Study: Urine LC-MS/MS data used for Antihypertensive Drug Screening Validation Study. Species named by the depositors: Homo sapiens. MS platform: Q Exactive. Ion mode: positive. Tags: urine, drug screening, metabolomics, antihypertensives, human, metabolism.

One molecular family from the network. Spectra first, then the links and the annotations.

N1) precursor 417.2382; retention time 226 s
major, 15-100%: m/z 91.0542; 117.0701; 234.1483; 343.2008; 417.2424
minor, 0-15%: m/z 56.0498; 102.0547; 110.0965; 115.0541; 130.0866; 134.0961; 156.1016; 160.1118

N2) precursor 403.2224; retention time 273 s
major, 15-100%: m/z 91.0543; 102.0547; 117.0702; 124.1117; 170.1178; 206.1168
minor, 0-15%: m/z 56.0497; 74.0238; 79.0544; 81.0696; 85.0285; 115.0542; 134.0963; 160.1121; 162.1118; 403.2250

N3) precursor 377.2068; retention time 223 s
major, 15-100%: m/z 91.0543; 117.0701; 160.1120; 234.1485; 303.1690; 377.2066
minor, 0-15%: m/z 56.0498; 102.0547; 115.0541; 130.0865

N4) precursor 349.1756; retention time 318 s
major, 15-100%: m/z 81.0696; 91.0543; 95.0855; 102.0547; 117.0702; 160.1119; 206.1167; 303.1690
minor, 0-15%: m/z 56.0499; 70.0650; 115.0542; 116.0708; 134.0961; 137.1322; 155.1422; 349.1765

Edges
N1 = N3 +C3H4 (40.0314)
N3 = N4 +C2H4 (28.0312)
N2 = N4 +C4H6 (54.0468)

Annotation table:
N3: Characteristic ions: 91.0543 benzyl/tropylium. Enalapril, C20H28N2O5, [M+H]+, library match (level 2). SMILES CCOC(=O)C(CCc1ccccc1)NC(C)C(=O)N1CCCC1C(=O)O
N1: Putatively ramipril (C23H32N2O5, [M+H]+): CCOC(=O)C(CCc1ccccc1)NC(C)C(=O)N1C(C(=O)O)CC2CCCC21 The spectrum does not separate it from Zabicipril (CCOC(=O)C(CCc1ccccc1)NC(C)C(=O)N1C2CCC(CC2)C1C(=O)O).
N4: Enalaprilat, C18H24N2O5, [M+H]+, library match (level 2). SMILES CC(NC(CCc1ccccc1)C(=O)O)C(=O)N1CCCC1C(=O)O
N2: Characteristic ions: 91.0543 benzyl/tropylium. Level 2: Trandolaprilat | C22H30N2O5 | [M+H]+ | CC(NC(CCc1ccccc1)C(=O)O)C(=O)N1C(C(=O)O)CC2CCCCC21 A positional isomer or stereoisomer could give the same spectrum.
